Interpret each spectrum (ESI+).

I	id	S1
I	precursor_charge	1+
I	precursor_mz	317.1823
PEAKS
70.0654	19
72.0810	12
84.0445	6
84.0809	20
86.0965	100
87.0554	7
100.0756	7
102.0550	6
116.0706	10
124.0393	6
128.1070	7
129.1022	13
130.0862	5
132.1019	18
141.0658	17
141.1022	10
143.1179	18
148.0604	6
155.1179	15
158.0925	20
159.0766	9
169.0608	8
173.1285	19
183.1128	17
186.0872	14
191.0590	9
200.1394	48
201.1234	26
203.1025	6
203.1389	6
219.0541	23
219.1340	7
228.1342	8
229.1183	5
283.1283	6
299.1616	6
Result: Ion C13H25N4O5+, likely [M+H]+ of C13H24N4O5; structure open. (p = 0.95). Eluted at 0.5 min.
Peak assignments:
- 70.0654 C4H8N+
- 72.0810 C4H10N+
- 84.0445 C4H6NO+
- 84.0809 C5H10N+
- 86.0965 C5H12N+
- 87.0554 C3H7N2O+
- 100.0756 C5H10NO+
- 102.0550 C4H8NO2+
- 116.0706 C5H10NO2+
- 124.0393 C6H6NO2+ (loss of C7H19N3O3)
- 128.1070 C7H14NO+ (loss of C6H11N3O4)
- 129.1022 C6H13N2O+ (loss of C7H12N2O4)
- 130.0862 C6H12NO2+ (loss of C7H13N3O3)
- 132.1019 C6H14NO2+ (loss of C7H11N3O3)
- 141.0658 C6H9N2O2+ (loss of C7H16N2O3)
- 141.1022 C7H13N2O+ (loss of C6H12N2O4)
- 143.1179 C7H15N2O+ (loss of C6H10N2O4)
- 148.0604 C5H10NO4+ (loss of C8H15N3O)
- 155.1179 C8H15N2O+ (loss of C5H10N2O4)
- 158.0925 C6H12N3O2+ (loss of C7H13NO3)
- 159.0766 C6H11N2O3+ (loss of C7H14N2O2)
- 169.0608 C7H9N2O3+ (loss of C6H16N2O2)
- 173.1285 C8H17N2O2+ (loss of C5H8N2O3)
- 183.1128 C9H15N2O2+ (loss of C4H10N2O3)
- 186.0872 C7H12N3O3+ (loss of C6H13NO2)
- 200.1394 C9H18N3O2+ (loss of C4H7NO3)
- 201.1234 C9H17N2O3+ (loss of C4H8N2O2)
- 203.1025 C8H15N2O4+ (loss of C5H10N2O)
- 203.1389 C9H19N2O3+ (loss of C4H6N2O2)
- 219.1340 C9H19N2O4+ (loss of C4H6N2O)
- 228.1342 C10H18N3O3+ (loss of C3H7NO2)
- 229.1183 C10H17N2O4+ (loss of C3H8N2O)

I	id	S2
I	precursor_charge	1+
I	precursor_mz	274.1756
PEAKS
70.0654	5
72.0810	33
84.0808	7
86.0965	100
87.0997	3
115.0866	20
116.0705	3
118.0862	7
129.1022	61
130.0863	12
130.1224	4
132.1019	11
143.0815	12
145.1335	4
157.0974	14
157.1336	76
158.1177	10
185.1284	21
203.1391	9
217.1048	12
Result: Ion C12H24N3O4+, likely [M+H]+ of C12H23N3O4; structure open. Class: Polypeptides. (p = 0.95). Eluted at 0.6 min.
Candidates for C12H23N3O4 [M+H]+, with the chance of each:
- Ile-Ala-Ala, CCC(C)C(N)C(=O)NC(C)C(=O)NC(C)C(=O)O: 15%
- Leu-Ala-Ala, CC(C)CC(N)C(=O)NC(C)C(=O)NC(C)C(=O)O: 11%
- something else: 74%
Peak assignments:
- 70.0654 C4H8N+
- 72.0810 C4H10N+
- 84.0808 C5H10N+ (loss of C7H14N2O4)
- 86.0965 C5H12N+ (loss of C7H12N2O4)
- 115.0866 C5H11N2O+ (loss of C7H13NO3)
- 118.0862 C5H12NO2+ (loss of C7H12N2O2)
- 129.1022 C6H13N2O+ (loss of C6H11NO3)
- 130.0863 C6H12NO2+ (loss of C6H12N2O2)
- 130.1224 C7H16NO+ (loss of C5H8N2O3)
- 132.1019 C6H14NO2+ (loss of C6H10N2O2)
- 143.0815 C6H11N2O2+ (loss of C6H13NO2)
- 157.0974 C7H13N2O2+ (loss of C5H11NO2)
- 157.1336 C8H17N2O+ (loss of C4H7NO3)
- 158.1177 C8H16NO2+ (loss of C4H8N2O2)
- 185.1284 C9H17N2O2+ (loss of C3H7NO2)
- 203.1391 C9H19N2O3+ (loss of C3H5NO)

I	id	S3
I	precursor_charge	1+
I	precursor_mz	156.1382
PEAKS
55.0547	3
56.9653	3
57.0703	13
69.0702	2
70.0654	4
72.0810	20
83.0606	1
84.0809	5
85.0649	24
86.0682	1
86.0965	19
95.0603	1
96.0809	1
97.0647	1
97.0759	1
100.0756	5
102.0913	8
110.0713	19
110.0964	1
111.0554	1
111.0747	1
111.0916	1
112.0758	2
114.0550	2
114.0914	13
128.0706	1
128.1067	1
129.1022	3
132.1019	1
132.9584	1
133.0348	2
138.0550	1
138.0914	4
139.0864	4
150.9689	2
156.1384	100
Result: Ion formula C9H18NO+; adduct and structure open. (p = 1.00). Eluted at 0.6 min.
Peak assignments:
- 55.0547 C4H7+ (loss of C5H11NO)
- 57.0703 C4H9+ (loss of C5H9NO)
- 69.0702 C5H9+ (loss of C4H9NO)
- 70.0654 C4H8N+ (loss of C5H10O)
- 72.0810 C4H10N+ (loss of C5H8O)
- 84.0809 C5H10N+ (loss of C4H8O)
- 85.0649 C5H9O+ (loss of C4H9N)
- 86.0965 C5H12N+ (loss of C4H6O)
- 96.0809 C6H10N+ (loss of C3H8O)
- 100.0756 C5H10NO+ (loss of C4H8)
- 102.0913 C5H12NO+ (loss of C4H6)
- 110.0964 C7H12N+ (loss of C2H6O)
- 112.0758 C6H10NO+ (loss of C3H8)
- 114.0914 C6H12NO+ (loss of C3H6)
- 128.1067 C7H14NO+ (loss of C2H4)
- 156.1384 C9H18NO+ precursor

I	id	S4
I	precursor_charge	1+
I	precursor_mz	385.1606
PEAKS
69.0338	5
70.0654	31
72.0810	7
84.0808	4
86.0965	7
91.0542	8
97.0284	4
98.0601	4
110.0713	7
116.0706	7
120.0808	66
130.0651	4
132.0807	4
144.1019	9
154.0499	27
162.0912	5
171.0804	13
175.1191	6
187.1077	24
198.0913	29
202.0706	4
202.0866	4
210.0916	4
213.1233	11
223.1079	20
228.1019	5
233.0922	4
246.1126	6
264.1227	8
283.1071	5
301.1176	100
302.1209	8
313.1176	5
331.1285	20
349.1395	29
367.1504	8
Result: Ion C17H25N2O8+, likely [M+H]+ of C17H24N2O8; structure open. Class: Carboxylic acids and derivatives. (p = 0.96). Eluted at 0.6 min.
Candidates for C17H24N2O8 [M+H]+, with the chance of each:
- O=C(O)CNC(=O)C(Cc1ccccc1)NCC(=O)C(O)C(O)C(O)CO (in silico): 9%
- O=C(O)CNC(=O)C(Cc1ccccc1)NCC1(O)OC(CO)C(O)C1O (in silico): 6%
- something else: 85%
Peak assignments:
- 69.0338 C4H5O+
- 70.0654 C4H8N+
- 72.0810 C4H10N+
- 84.0808 C5H10N+
- 86.0965 C5H12N+
- 91.0542 C7H7+
- 116.0706 C5H10NO2+
- 120.0808 C8H10N+
- 130.0651 C9H8N+
- 132.0807 C9H10N+
- 144.1019 C7H14NO2+
- 154.0499 C7H8NO3+
- 162.0912 C10H12NO+
- 171.0804 C12H11O+
- 187.1077 C8H15N2O3+ (loss of C9H10O5)
- 198.0913 C13H12NO+ (loss of C4H13NO7)
- 202.0706 C8H12NO5+ (loss of C9H13NO3)
- 202.0866 C12H12NO2+ (loss of C5H13NO6)
- 210.0916 C14H12NO+ (loss of C3H13NO7)
- 213.1233 C10H17N2O3+ (loss of C7H8O5)
- 223.1079 C11H15N2O3+ (loss of C6H10O5)
- 228.1019 C14H14NO2+ (loss of C3H11NO6)
- 233.0922 C12H13N2O3+ (loss of C5H12O5)
- 246.1126 C14H16NO3+ (loss of C3H9NO5)
- 264.1227 C14H18NO4+ (loss of C3H7NO4)
- 283.1071 C16H15N2O3+ (loss of CH10O5)
- 301.1176 C16H17N2O4+ (loss of CH8O4)
- 313.1176 C17H17N2O4+ (loss of H8O4)
- 331.1285 C17H19N2O5+ (loss of 3 H2O)
- 349.1395 C17H21N2O6+ (loss of 2 H2O)
- 367.1504 C17H23N2O7+ (loss of H2O)

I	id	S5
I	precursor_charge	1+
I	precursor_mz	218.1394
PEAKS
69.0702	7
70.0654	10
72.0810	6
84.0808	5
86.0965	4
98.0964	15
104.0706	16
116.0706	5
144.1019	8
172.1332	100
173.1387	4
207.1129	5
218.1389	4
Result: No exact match. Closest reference: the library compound, CCC(C)C(NC(C)C(O)O)C(=O)O ([M+H]+ 206.1387), shifted by +12.0000 (+C). (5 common, 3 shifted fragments) That gives C10H19NO4 ([M+H]+). The scaffold is a hypothesis. Eluted at 0.6 min.
Peak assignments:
- 86.0965 C5H12N+ (loss of C5H8O4)
- 98.0964 C6H12N+ (loss of C4H8O4)
- 144.1019 C7H14NO2+ (loss of C3H6O2)
- 172.1332 C9H18NO2+ (loss of CH2O2)
- 218.1389 C10H20NO4+ precursor

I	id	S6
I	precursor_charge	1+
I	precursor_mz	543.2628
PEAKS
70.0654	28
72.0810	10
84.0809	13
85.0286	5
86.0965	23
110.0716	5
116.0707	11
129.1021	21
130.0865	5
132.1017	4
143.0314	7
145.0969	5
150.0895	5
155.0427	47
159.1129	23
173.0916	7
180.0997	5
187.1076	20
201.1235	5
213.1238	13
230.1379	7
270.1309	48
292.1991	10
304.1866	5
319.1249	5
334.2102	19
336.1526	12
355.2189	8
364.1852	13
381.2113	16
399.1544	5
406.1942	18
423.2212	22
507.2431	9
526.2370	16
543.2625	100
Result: Ion C22H40N4NaO10+, likely [M+Na]+ of C22H40N4O10; structure open. Class: Carboxylic acids and derivatives. (p = 0.97). Eluted at 0.6 min.
Peak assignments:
- 70.0654 C4H8N+
- 72.0810 C4H10N+
- 84.0809 C5H10N+
- 85.0286 C4H5O2+
- 86.0965 C5H12N+
- 110.0716 C5H8N3+
- 116.0707 C5H10NO2+
- 129.1021 C6H13N2O+
- 130.0865 C6H12NO2+
- 132.1017 C6H14NO2+
- 143.0314 C4H8NaO4+
- 145.0969 C6H13N2O2+
- 150.0895 C7H13NNaO+
- 155.0427 C4H8N2NaO3+
- 159.1129 C7H15N2O2+
- 173.0916 C7H13N2O3+
- 180.0997 C8H15NNaO2+
- 187.1076 C8H15N2O3+
- 201.1235 C9H17N2O3+
- 213.1238 C10H17N2O3+
- 230.1379 C11H20NO4+
- 292.1991 C14H27N3NaO2+
- 304.1866 C13H26N3O5+
- 334.2102 C16H29N3NaO3+
- 336.1526 C14H23N3NaO5+
- 364.1852 C16H27N3NaO5+ (loss of C6H13NO5)
- 406.1942 C18H29N3NaO6+ (loss of C4H11NO4)
- 526.2370 C22H37N3NaO10+ (loss of NH3)
- 543.2625 C22H40N4NaO10+ precursor

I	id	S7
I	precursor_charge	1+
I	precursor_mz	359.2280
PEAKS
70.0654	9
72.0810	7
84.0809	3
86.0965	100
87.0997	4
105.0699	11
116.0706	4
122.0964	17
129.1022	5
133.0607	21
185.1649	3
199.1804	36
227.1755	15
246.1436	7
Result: Ion C16H31N4O5+, likely [M+H]+ of C16H30N4O5; structure open. Class: Polypeptides. (p = 0.95). Eluted at 0.7 min.
Peak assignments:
- 70.0654 C4H8N+
- 72.0810 C4H10N+
- 86.0965 C5H12N+
- 105.0699 C8H9+
- 122.0964 C8H12N+
- 129.1022 C6H13N2O+
- 133.0607 C4H9N2O3+
- 199.1804 C11H23N2O+ (loss of C5H8N2O4)
- 227.1755 C12H23N2O2+ (loss of C4H8N2O3)
- 246.1436 C10H20N3O4+ (loss of C6H11NO)

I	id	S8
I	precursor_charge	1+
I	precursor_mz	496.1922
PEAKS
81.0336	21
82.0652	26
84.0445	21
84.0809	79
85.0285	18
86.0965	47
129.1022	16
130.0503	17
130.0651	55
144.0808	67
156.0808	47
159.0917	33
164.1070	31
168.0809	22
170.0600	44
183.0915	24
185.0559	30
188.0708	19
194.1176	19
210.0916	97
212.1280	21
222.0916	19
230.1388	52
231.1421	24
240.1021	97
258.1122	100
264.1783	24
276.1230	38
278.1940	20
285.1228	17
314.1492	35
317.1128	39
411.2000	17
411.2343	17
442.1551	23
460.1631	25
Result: Ion C22H30N3O10+, likely [M+H]+ of C22H29N3O10; structure open. (p = 0.94). Eluted at 0.7 min.
Candidates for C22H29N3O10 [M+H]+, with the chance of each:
- NC(Cc1cn(C2OC(CO)C(O)C(O)C2O)c2ccccc12)C(=O)NC(CCC(=O)O)C(=O)O (in silico): 11%
- something else: 89%
Peak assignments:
- 81.0336 C5H5O+
- 82.0652 C5H8N+
- 84.0445 C4H6NO+
- 84.0809 C5H10N+
- 85.0285 C4H5O2+
- 86.0965 C5H12N+
- 129.1022 C6H13N2O+
- 130.0503 C5H8NO3+
- 130.0651 C9H8N+
- 144.0808 C10H10N+
- 156.0808 C11H10N+
- 159.0917 C10H11N2+
- 164.1070 C10H14NO+
- 168.0809 C12H10N+
- 170.0600 C11H8NO+
- 183.0915 C12H11N2+
- 185.0559 C7H9N2O4+
- 188.0708 C11H10NO2+
- 194.1176 C11H16NO2+
- 210.0916 C14H12NO+
- 212.1280 C11H18NO3+
- 222.0916 C15H12NO+
- 230.1388 C11H20NO4+
- 240.1021 C15H14NO2+
- 258.1122 C15H16NO3+
- 276.1230 C15H18NO4+
- 285.1228 C16H17N2O3+
- 314.1492 C17H20N3O3+ (loss of C5H10O7)
- 317.1128 C16H17N2O5+ (loss of C6H13NO5)
- 411.2000 C19H29N3O7+•

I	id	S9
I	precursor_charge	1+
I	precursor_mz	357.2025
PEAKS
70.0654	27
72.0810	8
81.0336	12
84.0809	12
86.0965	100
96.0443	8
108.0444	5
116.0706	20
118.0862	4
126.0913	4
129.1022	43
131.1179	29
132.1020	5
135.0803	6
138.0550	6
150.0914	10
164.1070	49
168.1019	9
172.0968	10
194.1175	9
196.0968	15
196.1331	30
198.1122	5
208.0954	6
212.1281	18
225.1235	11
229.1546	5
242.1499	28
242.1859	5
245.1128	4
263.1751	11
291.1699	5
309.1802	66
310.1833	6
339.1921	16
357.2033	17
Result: Tentative composition C17H29N2O6+. (p = 0.67). Eluted at 0.7 min.
Peak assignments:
- 70.0654 C4H8N+
- 72.0810 C4H10N+
- 81.0336 C5H5O+
- 84.0809 C5H10N+
- 86.0965 C5H12N+
- 96.0443 C5H6NO+
- 108.0444 C6H6NO+
- 116.0706 C5H10NO2+
- 118.0862 C5H12NO2+
- 126.0913 C7H12NO+
- 129.1022 C6H13N2O+
- 131.1179 C6H15N2O+
- 132.1020 C6H14NO2+
- 135.0803 C9H11O+
- 138.0550 C7H8NO2+
- 150.0914 C9H12NO+
- 164.1070 C10H14NO+ (loss of C7H15NO5)
- 168.1019 C9H14NO2+ (loss of C8H15NO4)
- 172.0968 C8H14NO3+ (loss of C9H15NO3)
- 194.1175 C11H16NO2+ (loss of C6H13NO4)
- 196.0968 C10H14NO3+ (loss of C7H15NO3)
- 196.1331 C11H18NO2+ (loss of C6H11NO4)
- 198.1122 C10H16NO3+ (loss of C7H13NO3)
- 212.1281 C11H18NO3+ (loss of C6H11NO3)
- 225.1235 C11H17N2O3+ (loss of C6H12O3)
- 229.1546 C11H21N2O3+ (loss of C6H8O3)
- 245.1128 C10H17N2O5+ (loss of C7H12O)
- 263.1751 C15H23N2O2+ (loss of C2H6O4)
- 291.1699 C16H23N2O3+ (loss of CH6O3)
- 309.1802 C16H25N2O4+ (loss of CH4O2)
- 339.1921 C17H27N2O5+ (loss of H2O)
- 357.2033 C17H29N2O6+ precursor

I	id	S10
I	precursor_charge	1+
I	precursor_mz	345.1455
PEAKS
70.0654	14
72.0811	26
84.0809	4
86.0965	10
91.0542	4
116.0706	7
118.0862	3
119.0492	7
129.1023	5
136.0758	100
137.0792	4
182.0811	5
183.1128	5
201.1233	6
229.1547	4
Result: Level 3: C18H20N2O5 | [M+H]+ | Tyr-Tyr or isomer | NC(Cc1ccc(O)cc1)C(O)=NC(Cc1ccc(O)cc1)C(=O)O. (Carboxylic acids and derivatives). Eluted at 0.8 min.
Peak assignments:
- 91.0542 C7H7+
- 119.0492 C8H7O+
- 136.0758 C8H10NO+
- 182.0811 C9H12NO3+ (loss of C9H9NO2)

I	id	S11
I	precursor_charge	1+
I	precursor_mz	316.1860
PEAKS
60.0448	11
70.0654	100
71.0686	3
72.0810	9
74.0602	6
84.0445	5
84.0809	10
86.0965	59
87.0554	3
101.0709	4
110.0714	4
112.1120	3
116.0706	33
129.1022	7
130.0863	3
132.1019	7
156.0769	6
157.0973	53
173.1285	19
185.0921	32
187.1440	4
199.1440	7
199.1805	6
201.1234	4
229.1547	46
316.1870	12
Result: Ion C14H26N3O5+, likely [M+H]+ of C14H25N3O5; structure open. (p = 0.96). Eluted at 0.8 min.
Candidates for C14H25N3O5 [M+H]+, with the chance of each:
- Ser-Pro-Leu, CC(C)CC(NC(=O)C1CCCN1C(=O)C(N)CO)C(=O)O: 12%
- Ser-Pro-Ile, CCC(C)C(NC(=O)C1CCCN1C(=O)C(N)CO)C(=O)O: 6%
- something else: 82%
Peak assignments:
- 60.0448 C2H6NO+
- 70.0654 C4H8N+
- 72.0810 C4H10N+
- 74.0602 C3H8NO+
- 84.0445 C4H6NO+
- 84.0809 C5H10N+
- 86.0965 C5H12N+
- 110.0714 C5H8N3+
- 116.0706 C5H10NO2+
- 129.1022 C6H13N2O+ (loss of C8H13NO4)
- 132.1019 C6H14NO2+ (loss of C8H12N2O3)
- 156.0769 C6H10N3O2+ (loss of C8H16O3)
- 157.0973 C7H13N2O2+ (loss of C7H13NO3)
- 173.1285 C8H17N2O2+ (loss of C6H9NO3)
- 185.0921 C8H13N2O3+ (loss of C6H13NO2)
- 187.1440 C9H19N2O2+ (loss of C5H7NO3)
- 199.1440 C10H19N2O2+ (loss of C4H7NO3)
- 199.1805 C11H23N2O+ (loss of C3H3NO4)
- 229.1547 C11H21N2O3+ (loss of C3H5NO2)
- 316.1870 C14H26N3O5+ precursor

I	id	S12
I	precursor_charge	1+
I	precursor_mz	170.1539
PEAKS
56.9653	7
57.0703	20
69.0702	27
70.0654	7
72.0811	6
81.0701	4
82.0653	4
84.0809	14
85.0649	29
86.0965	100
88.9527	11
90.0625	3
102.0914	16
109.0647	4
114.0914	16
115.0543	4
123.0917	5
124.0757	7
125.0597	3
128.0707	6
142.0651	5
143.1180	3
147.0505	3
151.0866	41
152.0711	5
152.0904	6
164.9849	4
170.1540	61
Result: Ion formula C10H20NO+; adduct and structure open. (p = 1.00). Eluted at 0.9 min.
Peak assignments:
- 57.0703 C4H9+ (loss of C6H11NO)
- 69.0702 C5H9+ (loss of C5H11NO)
- 70.0654 C4H8N+ (loss of C6H12O)
- 72.0811 C4H10N+ (loss of C6H10O)
- 84.0809 C5H10N+ (loss of C5H10O)
- 85.0649 C5H9O+ (loss of C5H11N)
- 86.0965 C5H12N+ (loss of C5H8O)
- 102.0914 C5H12NO+ (loss of C5H8)
- 114.0914 C6H12NO+ (loss of C4H8)
- 170.1540 C10H20NO+ precursor

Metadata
Organism: Homo sapiens
Instrument: Q Exactive
Study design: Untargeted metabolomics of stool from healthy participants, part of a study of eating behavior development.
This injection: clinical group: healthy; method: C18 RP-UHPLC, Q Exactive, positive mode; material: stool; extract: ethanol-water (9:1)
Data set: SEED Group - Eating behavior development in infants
